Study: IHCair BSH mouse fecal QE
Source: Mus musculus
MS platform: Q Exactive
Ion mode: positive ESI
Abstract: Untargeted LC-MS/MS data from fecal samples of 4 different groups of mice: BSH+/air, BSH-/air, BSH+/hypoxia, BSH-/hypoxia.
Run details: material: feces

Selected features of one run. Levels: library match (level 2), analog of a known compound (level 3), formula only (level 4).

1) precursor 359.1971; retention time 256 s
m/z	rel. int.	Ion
85.029	55
93.070	80	C7H9+
95.086	373	C7H11+
109.101	160	C8H13+
119.086	141	C9H11+
137.096	243	C9H13O+
146.060	143	C9H8NO+
155.107	727
159.092	373	C10H11N2+
188.071	1000	C11H10NO2+ (loss of C9H17NO2)
205.098	331	C11H13N2O2+ (loss of C9H14O2)
295.181	48	C19H23N2O+ (loss of CH2O2 + H2O)
-> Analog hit: 3-hydroxynonanoyl tryptophan | CCCCCCC(O)CC(=O)NC(Cc1c[nH]c2ccccc12)C(=O)O | [M+H]+ | delta -2.0157 | -H2. (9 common, 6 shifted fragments) Likely C20H26N2O4, observed as [M+H]+. The link is tentative.

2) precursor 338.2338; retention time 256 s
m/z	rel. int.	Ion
81.070	242	C6H9+
93.070	211	C7H9+
95.086	226	C7H11+
107.086	198	C8H11+
109.101	279	C8H13+
147.117	223	C11H15+ (loss of C8H17NO4)
248.238	193	C17H30N+ (loss of C2H2O4)
276.233	1000	C18H30NO+ (loss of CH2O3)
277.217	649	C18H29O2+ (loss of CH3NO2)
292.227	224	C18H30NO2+ (loss of CH2O2)
294.243	528	C18H32NO2+ (loss of CO2)
302.213	393	C19H28NO2+ (loss of 2 H2O)
320.223	618	C19H30NO3+ (loss of H2O)
338.233	272	C19H32NO4+ precursor
-> Composition C19H32NO4+; not identified further. Confidence 0.99.

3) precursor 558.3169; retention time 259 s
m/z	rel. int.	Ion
86.097	131	C5H12N+
104.107	1000	C5H14NO+
117.091	41	C6H13O2+
146.982	144	C2H5NaO4P+
375.251	151	C21H36NaO4+ (loss of C5H14NO4P)
499.244	634	C23H41NaO8P+ (loss of C3H9N)
558.318	152	C26H50NNaO8P+ precursor
-> C26H50NNaO8P+; most likely C26H50NO8P as [M+Na]+. No structure assigned. Likely class: Glycerophospholipids. Confidence 0.98.

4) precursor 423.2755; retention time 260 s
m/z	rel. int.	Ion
81.070	64	C6H9+
93.070	115	C7H9+
95.086	135	C7H11+
105.070	71	C8H9+
107.086	72	C8H11+
145.101	83	C11H13+
147.117	92	C11H15+
305.227	78	C23H29+ (loss of CH10O6)
323.237	152	C23H31O+ (loss of CH8O5)
341.248	268	C23H33O2+ (loss of CH6O4)
351.232	156	C24H31O2+ (loss of H8O4)
369.244	104	C24H33O3+ (loss of 3 H2O)
405.264	1000	C24H37O5+ (loss of H2O)
423.279	66	C24H39O6+ precursor
-> C24H39O6+; most likely C24H38O6 as [M+H]+. No structure assigned. Confidence 0.94.

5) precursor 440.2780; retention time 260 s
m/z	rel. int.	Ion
86.097	174	C5H12N+
104.107	898	C5H14NO+
125.000	66	C2H6O4P+
184.074	1000	C5H15NO4P+
257.211	45	C15H29O3+ (loss of C5H14NO4P)
422.267	111	C20H41NO6P+ (loss of H2O)
440.281	203	C20H43NO7P+ precursor
-> Lipid: LPC 12:0 (C20H42NO7P, [M+H]+).

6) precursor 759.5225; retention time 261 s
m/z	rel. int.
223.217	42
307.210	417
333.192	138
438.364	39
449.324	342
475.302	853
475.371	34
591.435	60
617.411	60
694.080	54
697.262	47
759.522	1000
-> Unassigned.

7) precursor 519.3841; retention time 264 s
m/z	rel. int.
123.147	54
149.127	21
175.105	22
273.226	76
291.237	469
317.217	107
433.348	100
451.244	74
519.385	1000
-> No confident match or formula.

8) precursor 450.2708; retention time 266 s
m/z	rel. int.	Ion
83.049	91	C5H7O+
101.060	181	C5H9O2+
111.044	833	C6H7O2+
115.075	175	C6H11O2+
129.055	398	C6H9O3+
143.070	785	C7H11O3+
147.065	103	C6H11O4+
161.081	474	C7H13O4+
183.102	183	C10H15O3+
201.112	389	C10H17O4+
215.128	1000	C11H19O4+
231.123	46	C11H19O5+
233.139	47	C11H21O5+
361.186	115	C17H29O8+ (loss of C4H11NO)
-> C21H40NO9+; most likely C21H36O9 as [M+NH4]+. No structure assigned. Confidence 0.98.

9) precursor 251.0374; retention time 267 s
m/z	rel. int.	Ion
109.029	220	C6H5O2+ (loss of C6H6O2S)
111.044	156	C6H7O2+ (loss of C6H4O2S)
121.040	231
156.996	1000	C6H5O3S+ (piece *S(=O)(=O)c1ccc(O)cc1)
251.038	742	C12H11O4S+ precursor
-> [M+H]+, C12H10O4S, O=S(=O)(c1ccc(O)cc1)c1ccc(O)cc1, Bisphenol S [level 2]. (Benzenoids > Benzene and substituted derivatives)

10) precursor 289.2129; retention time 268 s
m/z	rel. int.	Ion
83.086	44	C6H11+
100.112	638	C6H14N+ (loss of C8H15NO4)
117.139	135	C6H17N2+ (loss of C8H12O4)
126.092	67	C7H12NO+ (loss of C7H17NO3)
143.118	1000	C7H15N2O+ (loss of C7H14O3)
161.129	115	C7H17N2O2+ (loss of C7H12O2)
187.108	65	C8H15N2O3+ (loss of C6H14O)
203.176	417	C10H23N2O2+ (loss of C4H6O2)
229.155	142	C11H21N2O3+ (loss of C3H8O)
-> C14H29N2O4+; most likely C14H28N2O4 as [M+H]+. No structure assigned. Confidence 0.99.
Structure candidates for C14H28N2O4 [M+H]+, most likely first: CC(C)OC(=O)NCCCCCCNC(=O)OC(C)C: 19% | not listed: 81%

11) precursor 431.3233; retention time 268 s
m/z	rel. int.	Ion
100.112	246	C6H14N+
117.139	107	C6H17N2+
126.092	44	C7H12NO+
143.118	1000	C7H15N2O+
161.129	47	C7H17N2O2+
203.176	397	C10H23N2O2+
285.229	72	C14H29N4O2+ (loss of C7H14O3)
311.208	323
345.286	105	C17H37N4O3+ (loss of C4H6O2)
371.266	205	C18H35N4O4+ (loss of C3H8O)
431.324	51	C21H43N4O5+ precursor
-> C21H43N4O5+; most likely C21H42N4O5 as [M+H]+. No structure assigned. Confidence 0.99.

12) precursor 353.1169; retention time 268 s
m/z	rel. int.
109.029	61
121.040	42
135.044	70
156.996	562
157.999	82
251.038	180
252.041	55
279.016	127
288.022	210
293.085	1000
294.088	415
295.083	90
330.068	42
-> No annotation.
